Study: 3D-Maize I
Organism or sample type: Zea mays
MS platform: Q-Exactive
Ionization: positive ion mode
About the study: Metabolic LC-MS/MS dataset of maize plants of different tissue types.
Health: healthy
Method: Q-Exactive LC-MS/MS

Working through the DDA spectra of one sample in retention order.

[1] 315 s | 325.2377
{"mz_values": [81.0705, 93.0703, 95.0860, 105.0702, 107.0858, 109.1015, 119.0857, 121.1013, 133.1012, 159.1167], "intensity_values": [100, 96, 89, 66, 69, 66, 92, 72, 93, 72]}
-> Likely formula C19H32O4 ([M+H]+, ion C19H33O4+).
Fragment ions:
m/z 81.0705 C6H9+
m/z 93.0703 C7H9+
m/z 95.0860 C7H11+
m/z 105.0702 C8H9+
m/z 107.0858 C8H11+
m/z 109.1015 C8H13+
m/z 119.0857 C9H11+
m/z 121.1013 C9H13+
m/z 133.1012 C10H13+
m/z 159.1167 C12H15+

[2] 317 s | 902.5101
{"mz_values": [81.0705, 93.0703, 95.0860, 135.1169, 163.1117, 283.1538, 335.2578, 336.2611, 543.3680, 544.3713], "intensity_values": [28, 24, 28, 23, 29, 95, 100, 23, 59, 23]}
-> The ion is C45H76NO17+.
Fragment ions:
m/z 81.0705 C6H9+
m/z 93.0703 C7H9+
m/z 95.0860 C7H11+
m/z 135.1169 C10H15+
m/z 163.1117 C11H15O+
m/z 283.1538 C15H23O5+
m/z 335.2578 C21H35O3+
m/z 543.3680 C33H51O6+

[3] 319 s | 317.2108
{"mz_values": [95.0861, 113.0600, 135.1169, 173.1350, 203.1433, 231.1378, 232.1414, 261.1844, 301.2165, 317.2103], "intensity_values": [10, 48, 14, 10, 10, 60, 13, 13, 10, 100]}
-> Formula only (level 4): ion C20H29O3+; adduct uncertain.
Fragment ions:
m/z 95.0861 C7H11+
m/z 113.0600 C6H9O2+
m/z 135.1169 C10H15+
m/z 203.1433 C14H19O+
m/z 231.1378 C15H19O2+ (C5H10O lost)
m/z 261.1844 C17H25O2+ (C3H4O lost)
m/z 317.2103 precursor

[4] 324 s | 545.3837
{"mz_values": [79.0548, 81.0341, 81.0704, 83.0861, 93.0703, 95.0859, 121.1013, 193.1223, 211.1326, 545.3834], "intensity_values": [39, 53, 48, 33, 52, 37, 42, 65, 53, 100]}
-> The ion is C33H53O6+.
Fragment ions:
m/z 79.0548 C6H7+
m/z 81.0341 C5H5O+
m/z 81.0704 C6H9+
m/z 83.0861 C6H11+
m/z 93.0703 C7H9+
m/z 95.0859 C7H11+
m/z 121.1013 C9H13+
m/z 193.1223 C12H17O2+
m/z 211.1326 C12H19O3+
m/z 545.3834 precursor

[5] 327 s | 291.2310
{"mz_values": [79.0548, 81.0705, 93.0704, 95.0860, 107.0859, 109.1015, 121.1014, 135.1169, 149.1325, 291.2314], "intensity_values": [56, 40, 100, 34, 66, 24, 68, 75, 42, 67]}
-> The ion is C19H31O2+.
Fragment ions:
m/z 79.0548 C6H7+
m/z 81.0705 C6H9+
m/z 93.0704 C7H9+
m/z 95.0860 C7H11+
m/z 107.0859 C8H11+
m/z 109.1015 C8H13+
m/z 121.1014 C9H13+
m/z 135.1169 C10H15+
m/z 149.1325 C11H17+
m/z 291.2314 precursor

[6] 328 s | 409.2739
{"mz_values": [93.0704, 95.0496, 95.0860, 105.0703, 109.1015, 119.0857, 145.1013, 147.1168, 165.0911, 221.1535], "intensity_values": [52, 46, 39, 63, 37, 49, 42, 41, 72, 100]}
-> The ion is C27H37O3+.
Fragment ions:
m/z 93.0704 C7H9+
m/z 95.0496 C6H7O+
m/z 95.0860 C7H11+
m/z 105.0703 C8H9+
m/z 109.1015 C8H13+
m/z 119.0857 C9H11+
m/z 145.1013 C11H13+
m/z 147.1168 C11H15+
m/z 165.0911 C10H13O2+
m/z 221.1535 C14H21O2+

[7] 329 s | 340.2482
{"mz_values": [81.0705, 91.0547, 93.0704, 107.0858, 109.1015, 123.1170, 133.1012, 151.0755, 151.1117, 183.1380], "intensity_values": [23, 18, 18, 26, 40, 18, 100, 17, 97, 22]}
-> Likely formula C19H30O4 ([M+NH4]+, ion C19H34NO4+).
Fragment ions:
m/z 81.0705 C6H9+
m/z 91.0547 C7H7+
m/z 93.0704 C7H9+
m/z 107.0858 C8H11+
m/z 109.1015 C8H13+
m/z 123.1170 C9H15+
m/z 133.1012 C10H13+
m/z 151.0755 C9H11O2+
m/z 151.1117 C10H15O+
m/z 183.1380 C11H19O2+

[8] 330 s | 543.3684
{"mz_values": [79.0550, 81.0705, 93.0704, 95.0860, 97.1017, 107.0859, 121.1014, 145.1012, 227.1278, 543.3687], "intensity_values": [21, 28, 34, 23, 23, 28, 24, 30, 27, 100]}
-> The ion is C33H51O6+.
Fragment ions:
m/z 79.0550 C6H7+
m/z 81.0705 C6H9+
m/z 93.0704 C7H9+
m/z 95.0860 C7H11+
m/z 97.1017 C7H13+
m/z 107.0859 C8H11+
m/z 121.1014 C9H13+
m/z 145.1012 C11H13+
m/z 227.1278 C12H19O4+
m/z 543.3687 precursor

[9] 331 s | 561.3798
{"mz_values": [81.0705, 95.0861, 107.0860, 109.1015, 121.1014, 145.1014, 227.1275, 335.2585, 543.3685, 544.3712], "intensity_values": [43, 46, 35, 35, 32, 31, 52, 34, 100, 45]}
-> The ion is C33H53O7+.
Fragment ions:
m/z 81.0705 C6H9+
m/z 95.0861 C7H11+
m/z 107.0860 C8H11+
m/z 109.1015 C8H13+
m/z 121.1014 C9H13+
m/z 145.1014 C11H13+
m/z 227.1275 C12H19O4+
m/z 335.2585 C21H35O3+
m/z 543.3685 C33H51O6+ (H2O lost)

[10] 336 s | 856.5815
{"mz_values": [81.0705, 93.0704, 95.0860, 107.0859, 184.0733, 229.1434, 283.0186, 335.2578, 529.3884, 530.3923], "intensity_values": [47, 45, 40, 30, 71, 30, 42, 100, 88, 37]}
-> [M+H]+ of PC 42:9, C50H82NO8P (rule-based lipid annotation). Sum composition; the individual chains are not resolved.
Fragment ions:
m/z 81.0705 C6H9+
m/z 93.0704 C7H9+
m/z 95.0860 C7H11+
m/z 107.0859 C8H11+
m/z 184.0733 C5H15NO4P+
m/z 229.1434 C12H21O4+
m/z 335.2578 C21H35O3+

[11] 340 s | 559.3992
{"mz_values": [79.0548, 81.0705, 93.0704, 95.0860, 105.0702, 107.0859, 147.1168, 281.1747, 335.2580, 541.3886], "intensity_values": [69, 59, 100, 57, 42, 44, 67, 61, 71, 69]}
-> Best ion formula, uncertain: C34H55O6+.
Fragment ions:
m/z 79.0548 C6H7+
m/z 81.0705 C6H9+
m/z 93.0704 C7H9+
m/z 95.0860 C7H11+
m/z 105.0702 C8H9+
m/z 107.0859 C8H11+
m/z 147.1168 C11H15+
m/z 281.1747 C16H25O4+
m/z 335.2580 C21H35O3+
m/z 541.3886 C34H53O5+ (H2O lost)

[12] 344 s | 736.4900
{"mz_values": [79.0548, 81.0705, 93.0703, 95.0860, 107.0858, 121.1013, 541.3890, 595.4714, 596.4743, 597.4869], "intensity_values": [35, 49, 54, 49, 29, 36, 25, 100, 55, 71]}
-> The ion is C39H72NNaO8P+. Class: Glycerophospholipids. Another ion of the same compound would help confirm this.
Fragment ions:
m/z 79.0548 C6H7+
m/z 81.0705 C6H9+
m/z 93.0703 C7H9+
m/z 95.0860 C7H11+
m/z 107.0858 C8H11+
m/z 121.1013 C9H13+

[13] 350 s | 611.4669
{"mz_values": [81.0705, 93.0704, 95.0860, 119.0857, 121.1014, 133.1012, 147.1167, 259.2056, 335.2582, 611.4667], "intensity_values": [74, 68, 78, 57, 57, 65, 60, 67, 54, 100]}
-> Level 3: related to DG 36:6, with -H2 (-2.0157 Da). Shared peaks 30, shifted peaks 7. So [M+H]+ of C39H62O5. Reads as two fewer hydrogens (one more ring or double bond). The link is tentative.
Fragment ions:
m/z 81.0705 C6H9+
m/z 93.0704 C7H9+
m/z 95.0860 C7H11+
m/z 119.0857 C9H11+
m/z 121.1014 C9H13+
m/z 133.1012 C10H13+
m/z 147.1167 C11H15+
m/z 259.2056 C18H27O+
m/z 335.2582 C21H35O3+
m/z 611.4667 precursor

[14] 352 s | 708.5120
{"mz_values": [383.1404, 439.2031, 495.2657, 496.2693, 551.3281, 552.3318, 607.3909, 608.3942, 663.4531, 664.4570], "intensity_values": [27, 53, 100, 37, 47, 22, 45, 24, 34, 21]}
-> No annotation.

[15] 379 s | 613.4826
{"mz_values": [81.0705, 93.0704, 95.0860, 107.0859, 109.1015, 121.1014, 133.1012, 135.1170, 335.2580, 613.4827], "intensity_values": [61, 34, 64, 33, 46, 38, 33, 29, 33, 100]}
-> The ion is C39H65O5+.
Fragment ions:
m/z 81.0705 C6H9+
m/z 93.0704 C7H9+
m/z 95.0860 C7H11+
m/z 107.0859 C8H11+
m/z 109.1015 C8H13+
m/z 121.1014 C9H13+
m/z 133.1012 C10H13+
m/z 135.1170 C10H15+
m/z 335.2580 C21H35O3+
m/z 613.4827 precursor

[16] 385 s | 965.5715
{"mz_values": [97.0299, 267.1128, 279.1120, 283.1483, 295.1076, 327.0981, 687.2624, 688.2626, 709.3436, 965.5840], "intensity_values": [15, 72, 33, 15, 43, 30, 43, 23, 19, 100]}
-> Unknown.

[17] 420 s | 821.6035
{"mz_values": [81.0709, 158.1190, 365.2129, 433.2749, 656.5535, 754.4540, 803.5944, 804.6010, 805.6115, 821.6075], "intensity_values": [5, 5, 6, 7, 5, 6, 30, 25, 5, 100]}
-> No confident match or formula.

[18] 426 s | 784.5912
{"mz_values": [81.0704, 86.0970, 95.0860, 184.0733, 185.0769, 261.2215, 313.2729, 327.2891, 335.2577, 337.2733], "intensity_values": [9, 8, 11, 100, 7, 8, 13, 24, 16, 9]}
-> Lipid: MGDG 17:0_18:3 (C44H78O10, [M+NH4]+).
Fragment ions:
m/z 81.0704 C6H9+
m/z 95.0860 C7H11+
m/z 261.2215 C18H29O+
m/z 313.2729 C19H37O3+
m/z 327.2891 C20H39O3+
m/z 335.2577 C21H35O3+
m/z 337.2733 C21H37O3+
